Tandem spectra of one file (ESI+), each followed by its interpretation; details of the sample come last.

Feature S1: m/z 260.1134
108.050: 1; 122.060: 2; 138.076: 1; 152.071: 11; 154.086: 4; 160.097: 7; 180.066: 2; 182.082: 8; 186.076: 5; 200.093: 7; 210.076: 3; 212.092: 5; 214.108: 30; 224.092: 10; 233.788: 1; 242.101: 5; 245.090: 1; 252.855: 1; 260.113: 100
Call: C11H18NO6+; most likely C11H17NO6 as [M+H]+. No structure assigned. RT 100 s.
Peak formulas, by exact mass: 122.060 C7H8NO+ loss of C4H10O5; 138.076 C4H12NO4+ loss of C7H6O2; 152.071 C8H10NO2+ loss of C3H8O4; 160.097 C7H14NO3+ loss of C4H4O3; 180.066 C9H10NO3+ loss of C2H8O3; 182.082 C9H12NO3+ loss of C2H6O3; 186.076 C8H12NO4+ loss of C3H6O2; 200.093 C9H14NO4+ loss of C2H4O2; 210.076 C10H12NO4+ loss of CH6O2; 212.092 C10H14NO4+ loss of CH4O2; 214.108 C10H16NO4+ loss of CH2O2; 224.092 C11H14NO4+ loss of 2 H2O; 260.113 precursor

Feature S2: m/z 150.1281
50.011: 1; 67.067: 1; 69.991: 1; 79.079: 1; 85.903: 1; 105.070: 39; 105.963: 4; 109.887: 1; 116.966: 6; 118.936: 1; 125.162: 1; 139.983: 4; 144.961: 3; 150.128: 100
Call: Composition C10H16N+; not identified further. RT 197 s.
Peak formulas, by exact mass: 105.070 C8H9+ loss of C2H7N; 150.128 precursor

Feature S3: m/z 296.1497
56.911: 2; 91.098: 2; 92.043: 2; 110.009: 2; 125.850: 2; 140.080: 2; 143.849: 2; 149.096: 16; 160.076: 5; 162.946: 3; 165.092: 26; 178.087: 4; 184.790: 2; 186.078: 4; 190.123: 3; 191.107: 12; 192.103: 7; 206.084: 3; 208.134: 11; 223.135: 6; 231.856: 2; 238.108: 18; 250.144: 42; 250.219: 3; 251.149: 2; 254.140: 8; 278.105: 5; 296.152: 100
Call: C15H22NO5+; most likely C15H21NO5 as [M+H]+. No structure assigned. RT 213 s.
Peak formulas, by exact mass: 110.009 CH4NO5+ loss of C14H18; 149.096 C10H13O+ loss of C5H9NO4; 160.076 C10H10NO+ loss of C5H12O4; 165.092 C10H13O2+ loss of C5H9NO3; 178.087 C10H12NO2+ loss of C5H10O3; 190.123 C12H16NO+ loss of C3H6O4; 191.107 C12H15O2+ loss of C3H7NO3; 192.103 C11H14NO2+ loss of C4H8O3; 208.134 C12H18NO2+ loss of C3H4O3; 238.108 C12H16NO4+ loss of C3H6O; 250.144 C14H20NO3+ loss of CH2O2; 254.140 C13H20NO4+ loss of C2H2O; 296.152 precursor

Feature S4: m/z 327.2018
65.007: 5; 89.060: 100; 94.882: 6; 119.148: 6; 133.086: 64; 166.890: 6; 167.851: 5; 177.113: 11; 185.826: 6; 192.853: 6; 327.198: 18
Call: [M+H]+ of C14H30O8: heptaethylene glycol, OCCOCCOCCOCCOCCOCCOCCO. RT 211 s.
Peak formulas, by exact mass: 89.060 C4H9O2+ from *CCOCCO; 133.086 C6H13O3+ from *CCOCCOCCO; 177.113 C8H17O4+ from *CCOCCOCCOCCO
Structure candidates for C14H30O8 [M+H]+, most likely first: heptaethylene glycol, OCCOCCOCCOCCOCCOCCOCCO: 0.95; other: 0.05

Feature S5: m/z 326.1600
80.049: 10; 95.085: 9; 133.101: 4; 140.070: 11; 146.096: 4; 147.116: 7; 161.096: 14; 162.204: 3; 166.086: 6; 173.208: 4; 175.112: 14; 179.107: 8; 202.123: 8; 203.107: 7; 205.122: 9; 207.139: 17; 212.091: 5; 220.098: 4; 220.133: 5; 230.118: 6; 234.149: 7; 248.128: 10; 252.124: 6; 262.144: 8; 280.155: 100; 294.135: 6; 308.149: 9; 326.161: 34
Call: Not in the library, but it fragments like 3-Pyrrolidineacetic acid, 2-carboxy-4-[(1Z,3E,5R)-5-carboxy-1-methyl-1,3-hexadien-1-yl]-, (2S,3S,4S)- (CC(=CC=CC(C)C(=O)O)C1CNC(C(=O)O)C1CC(=O)O) offset by +14.0157 = +CH2. So [M+H]+ of C16H23NO6. The formula is firmer than the structure. RT 262 s.
Peak formulas, by exact mass: 80.049 C5H6N+; 95.085 C7H11+; 133.101 C10H13+ loss of C6H11NO6; 140.070 C7H10NO2+ loss of C9H14O4; 146.096 C10H12N+ loss of C6H12O6; 147.116 C11H15+ loss of C5H9NO6; 161.096 C11H13O+ loss of C5H11NO5; 166.086 C9H12NO2+ loss of C7H12O4; 175.112 C12H15O+ loss of C4H9NO5; 179.107 C11H15O2+ loss of C5H9NO4; 202.123 C13H16NO+ loss of C3H8O5; 203.107 C13H15O2+ loss of C3H9NO4; 205.122 C13H17O2+ loss of C3H7NO4; 207.139 C13H19O2+ loss of C3H5NO4; 212.091 C10H14NO4+ loss of C6H10O2; 230.118 C14H16NO2+ loss of C2H8O4; 234.149 C14H20NO2+ loss of C2H4O4; 248.128 C14H18NO3+ loss of C2H6O3; 262.144 C15H20NO3+ loss of CH2O2 + H2O; 280.155 C15H22NO4+ loss of CH2O2; 294.135 C15H20NO5+ loss of CH4O; 308.149 C16H22NO5+ loss of H2O; 326.161 precursor

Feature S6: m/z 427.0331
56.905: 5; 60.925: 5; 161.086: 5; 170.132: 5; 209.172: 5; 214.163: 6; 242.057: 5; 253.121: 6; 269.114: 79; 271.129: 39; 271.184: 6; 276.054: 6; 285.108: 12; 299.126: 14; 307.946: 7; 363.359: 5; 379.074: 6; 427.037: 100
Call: Unknown. RT 161 s.

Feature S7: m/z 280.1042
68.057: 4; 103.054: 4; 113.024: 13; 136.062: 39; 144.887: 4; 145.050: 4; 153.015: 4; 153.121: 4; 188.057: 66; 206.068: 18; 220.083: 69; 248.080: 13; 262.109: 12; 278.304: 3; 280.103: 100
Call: C11H14N5O4+; most likely C11H13N5O4 as [M+H]+. No structure assigned. Class: Carboxylic acids and derivatives. RT 215 s.
Peak formulas, by exact mass: 103.054 C8H7+ loss of C3H7N5O4; 113.024 C5H5O3+ loss of C6H9N5O; 136.062 C5H6N5+ loss of C6H8O4; 188.057 C8H6N5O+ loss of C3H8O3; 206.068 C8H8N5O2+ loss of C3H6O2; 220.083 C9H10N5O2+ loss of C2H4O2; 280.103 precursor
Structure candidates for C11H13N5O4 [M+H]+, most likely first: COC(=O)CC(Nc1ncnc2nc[nH]c12)C(=O)OC (in silico): 0.17; other: 0.83

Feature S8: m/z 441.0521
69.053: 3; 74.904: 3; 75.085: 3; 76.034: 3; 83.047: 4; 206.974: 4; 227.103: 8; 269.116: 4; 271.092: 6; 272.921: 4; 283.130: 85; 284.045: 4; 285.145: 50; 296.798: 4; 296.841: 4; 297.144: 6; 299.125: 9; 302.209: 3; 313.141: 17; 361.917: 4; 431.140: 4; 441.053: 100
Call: Unknown. RT 190 s.

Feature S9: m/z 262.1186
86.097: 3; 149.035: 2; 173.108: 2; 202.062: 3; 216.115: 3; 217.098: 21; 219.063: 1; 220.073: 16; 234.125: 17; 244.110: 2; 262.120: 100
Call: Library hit: Imazapyr; C13H15N3O3; [M+H]+; CC(C)C1(C)N=C(c2ncccc2C(=O)O)NC1=O. RT 254 s.
Peak formulas, by exact mass: 86.097 C5H12N+ loss of C8H4N2O3; 173.108 C11H13N2+ loss of C2H3NO3; 202.062 C10H8N3O2+ loss of C3H8O; 216.115 C12H14N3O+ loss of CH2O2; 217.098 C12H13N2O2+ loss of CH3NO; 220.073 C10H10N3O3+ loss of C3H6; 234.125 C12H16N3O2+ loss of CO; 262.120 precursor

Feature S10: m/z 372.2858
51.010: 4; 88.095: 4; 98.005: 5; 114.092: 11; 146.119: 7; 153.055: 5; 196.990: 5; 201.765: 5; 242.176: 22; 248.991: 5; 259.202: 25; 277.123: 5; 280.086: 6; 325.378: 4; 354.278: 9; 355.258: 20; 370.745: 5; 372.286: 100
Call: Composition C19H38N3O4+; not identified further. RT 266 s.
Peak formulas, by exact mass: 51.010 C3HN+•; 114.092 C6H12NO+; 146.119 C7H16NO2+; 153.055 C8H9O3+; 242.176 C13H24NO3+ loss of C6H14N2O; 259.202 C13H27N2O3+ loss of C6H11NO; 354.278 C19H36N3O3+ loss of H2O; 372.286 precursor

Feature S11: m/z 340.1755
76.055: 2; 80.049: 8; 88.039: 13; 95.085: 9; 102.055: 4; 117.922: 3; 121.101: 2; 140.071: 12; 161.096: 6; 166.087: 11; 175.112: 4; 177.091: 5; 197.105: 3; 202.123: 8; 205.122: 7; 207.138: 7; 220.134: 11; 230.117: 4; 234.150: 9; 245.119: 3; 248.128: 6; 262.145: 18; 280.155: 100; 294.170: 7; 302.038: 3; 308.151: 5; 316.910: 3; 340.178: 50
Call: C17H26NO6+; most likely C17H25NO6 as [M+H]+. No structure assigned. RT 288 s.
Peak formulas, by exact mass: 80.049 C5H6N+; 88.039 C3H6NO2+; 95.085 C7H11+; 102.055 C4H8NO2+; 140.071 C7H10NO2+; 161.096 C11H13O+ loss of C6H13NO5; 166.087 C9H12NO2+ loss of C8H14O4; 177.091 C11H13O2+ loss of C6H13NO4; 202.123 C13H16NO+ loss of C4H10O5; 205.122 C13H17O2+ loss of C4H9NO4; 207.138 C13H19O2+ loss of C4H7NO4; 220.134 C13H18NO2+ loss of C4H8O4; 234.150 C14H20NO2+ loss of C3H6O4; 248.128 C14H18NO3+ loss of C3H8O3; 262.145 C15H20NO3+ loss of C2H6O3; 280.155 C15H22NO4+ loss of C2H4O2; 294.170 C16H24NO4+ loss of CH2O2; 308.151 C16H22NO5+ loss of CH4O; 340.178 precursor

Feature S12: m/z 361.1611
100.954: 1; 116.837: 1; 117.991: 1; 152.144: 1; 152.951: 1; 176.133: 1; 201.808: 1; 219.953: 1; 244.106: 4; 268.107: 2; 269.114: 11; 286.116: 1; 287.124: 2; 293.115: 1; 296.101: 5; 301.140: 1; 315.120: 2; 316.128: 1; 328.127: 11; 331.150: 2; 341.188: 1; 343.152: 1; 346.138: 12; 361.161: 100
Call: C15H25N2O8+; most likely C15H24N2O8 as [M+H]+. No structure assigned. Class: Carboxylic acids and derivatives. RT 85 s.
Peak formulas, by exact mass: 152.144 C10H18N+; 244.106 C10H16N2O5+•; 268.107 C12H16N2O5+•; 269.114 C12H17N2O5+ loss of C3H8O3; 286.116 C12H18N2O6+•; 287.124 C12H19N2O6+ loss of C3H6O2; 293.115 C14H17N2O5+ loss of CH8O3; 296.101 C13H16N2O6+•; 301.140 C13H21N2O6+ loss of C2H4O2; 315.120 C13H19N2O7+ loss of C2H6O; 316.128 C13H20N2O7+•; 328.127 C14H20N2O7+•; 331.150 C14H23N2O7+ loss of CH2O; 343.152 C15H23N2O7+ loss of H2O; 346.138 C14H22N2O8+•; 361.161 precursor

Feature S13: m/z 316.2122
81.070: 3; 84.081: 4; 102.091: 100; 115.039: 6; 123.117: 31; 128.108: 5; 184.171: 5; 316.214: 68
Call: C16H30NO5+; most likely C16H29NO5 as [M+H]+. No structure assigned. Class: Fatty Acyls. RT 221 s.
Peak formulas, by exact mass: 84.081 C5H10N+; 102.091 C5H12NO+; 115.039 C5H7O3+; 123.117 C9H15+ loss of C7H15NO5; 128.108 C7H14NO+ loss of C9H16O4; 316.214 precursor
Structure candidates for C16H29NO5 [M+H]+, most likely first: COC(=O)CCC(=O)OCCN1C(C)(C)CC(O)CC1(C)C: 0.11; CC1(C)CC(OC(=O)CCCC(=O)O)CC(C)(C)N1CCO (in silico): 0.03; COC(=O)CCC(=O)OC1CC(C)(C)N(CCO)C(C)(C)C1 (in silico): 0.03; other: 0.83

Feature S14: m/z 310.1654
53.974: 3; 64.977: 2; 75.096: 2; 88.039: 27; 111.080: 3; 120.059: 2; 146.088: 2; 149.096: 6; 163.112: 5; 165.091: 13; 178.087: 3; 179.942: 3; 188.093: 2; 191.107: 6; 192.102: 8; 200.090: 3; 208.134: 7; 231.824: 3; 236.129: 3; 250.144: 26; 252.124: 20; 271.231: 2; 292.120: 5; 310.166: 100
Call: Composition C16H24NO5+; not identified further. RT 222 s.
Peak formulas, by exact mass: 88.039 C3H6NO2+; 111.080 C7H11O+ loss of C9H13NO4; 149.096 C10H13O+ loss of C6H11NO4; 163.112 C11H15O+ loss of C5H9NO4; 165.091 C10H13O2+ loss of C6H11NO3; 178.087 C10H12NO2+ loss of C6H12O3; 188.093 C8H14NO4+ loss of C8H10O; 191.107 C12H15O2+ loss of C4H9NO3; 192.102 C11H14NO2+ loss of C5H10O3; 208.134 C12H18NO2+ loss of C4H6O3; 236.129 C13H18NO3+ loss of C3H6O2; 250.144 C14H20NO3+ loss of C2H4O2; 252.124 C13H18NO4+ loss of C3H6O; 310.166 precursor

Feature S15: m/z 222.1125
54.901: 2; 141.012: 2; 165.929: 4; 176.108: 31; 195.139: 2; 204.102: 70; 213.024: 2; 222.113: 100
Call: C12H16NO3+; most likely C12H15NO3 as [M+H]+. No structure assigned. RT 178 s.
Peak formulas, by exact mass: 176.108 C11H14NO+ loss of CH2O2; 204.102 C12H14NO2+ loss of H2O; 222.113 precursor

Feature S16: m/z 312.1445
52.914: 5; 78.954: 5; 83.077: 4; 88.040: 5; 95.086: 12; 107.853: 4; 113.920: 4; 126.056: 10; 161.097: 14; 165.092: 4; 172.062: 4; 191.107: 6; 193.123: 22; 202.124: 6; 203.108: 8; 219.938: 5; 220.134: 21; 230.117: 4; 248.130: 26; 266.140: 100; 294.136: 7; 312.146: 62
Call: Neutral formula C15H21NO6 ([M+H]+); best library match 3-Pyrrolidineacetic acid, 2-carboxy-4-[(1Z,3E,5R)-5-carboxy-1-methyl-1,3-hexadien-1-yl]-, (2S,3S,4S)-, SMILES C(=CC(C)C(=O)O)C=C(C)C1CNC(C(=O)O)C1CC(=O)O. RT 220 s.
Peak formulas, by exact mass: 88.040 C3H6NO2+; 95.086 C7H11+; 126.056 C6H8NO2+ loss of C9H14O4; 161.097 C11H13O+ loss of C4H9NO5; 172.062 C7H10NO4+ from *C1CNC(C(=O)O)C1CC(=O)O; 191.107 C12H15O2+ loss of C3H7NO4; 193.123 C12H17O2+ loss of C3H5NO4; 202.124 C13H16NO+ loss of C2H6O5; 220.134 C13H18NO2+ loss of C2H4O4; 230.117 C14H16NO2+ loss of CH6O4; 248.130 C14H18NO3+ loss of CH2O2 + H2O; 266.140 C14H20NO4+ loss of CH2O2; 294.136 C15H20NO5+ loss of H2O; 312.146 precursor

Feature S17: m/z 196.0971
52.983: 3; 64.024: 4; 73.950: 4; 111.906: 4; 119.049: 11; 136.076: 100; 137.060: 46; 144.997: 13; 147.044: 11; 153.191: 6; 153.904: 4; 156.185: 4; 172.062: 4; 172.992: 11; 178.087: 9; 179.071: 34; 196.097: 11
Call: Level 2: Tyrosine methyl ester | C10H13NO3 | [M+H]+ | COC(=O)C(N)Cc1ccc(O)cc1. Belongs to Organic acids and derivatives / Carboxylic acids and derivatives. RT 155 s.
Peak formulas, by exact mass: 119.049 C8H7O+ loss of C2H7NO2; 136.076 C8H10NO+ tyrosine immonium; 137.060 C8H9O2+ loss of C2H5NO; 147.044 C9H7O2+ loss of CH7NO; 179.071 C10H11O3+ loss of NH3; 196.097 precursor

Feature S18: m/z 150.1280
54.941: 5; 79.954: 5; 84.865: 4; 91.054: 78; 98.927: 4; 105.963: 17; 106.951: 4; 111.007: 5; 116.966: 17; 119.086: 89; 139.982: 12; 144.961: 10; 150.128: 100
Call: Composition C10H16N+; not identified further. Class: Benzene and substituted derivatives. RT 228 s.
Peak formulas, by exact mass: 91.054 C7H7+ loss of C3H9N; 119.086 C9H11+ loss of CH5N; 150.128 precursor

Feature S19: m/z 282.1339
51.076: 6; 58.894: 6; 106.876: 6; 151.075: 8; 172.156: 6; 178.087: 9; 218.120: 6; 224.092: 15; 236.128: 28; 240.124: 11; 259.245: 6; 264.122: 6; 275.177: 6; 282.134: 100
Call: Composition C14H20NO5+; not identified further. RT 151 s.
Peak formulas, by exact mass: 151.075 C9H11O2+ loss of C5H9NO3; 178.087 C10H12NO2+ loss of C4H8O3; 224.092 C11H14NO4+ loss of C3H6O; 236.128 C13H18NO3+ loss of CH2O2; 240.124 C12H18NO4+ loss of C2H2O; 282.134 precursor

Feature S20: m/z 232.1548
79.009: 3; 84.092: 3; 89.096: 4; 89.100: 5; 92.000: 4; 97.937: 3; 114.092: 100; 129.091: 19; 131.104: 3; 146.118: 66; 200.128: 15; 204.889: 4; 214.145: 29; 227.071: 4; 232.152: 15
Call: Composition C11H22NO4+; not identified further. Class: Fatty Acyls. RT 257 s.
Peak formulas, by exact mass: 114.092 C6H12NO+ loss of C5H10O3; 129.091 C7H13O2+ loss of C4H9NO2; 146.118 C7H16NO2+ loss of C4H6O2; 200.128 C10H18NO3+ loss of CH4O

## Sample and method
Listed for the study as a whole: Synechococcus, environmental samples
Instrument: LTQ Orbitrap Elite
Preparation in this study: Solid-phase extraction (PPL) of dissolved organic matter; LC-MS/MS on LTQ Orbitrap Elite in positive mode.
Method: LTQ Orbitrap Elite, positive mode, MS2
Project: DOM Interlab-LC-MS 2021 Lab 04
Repository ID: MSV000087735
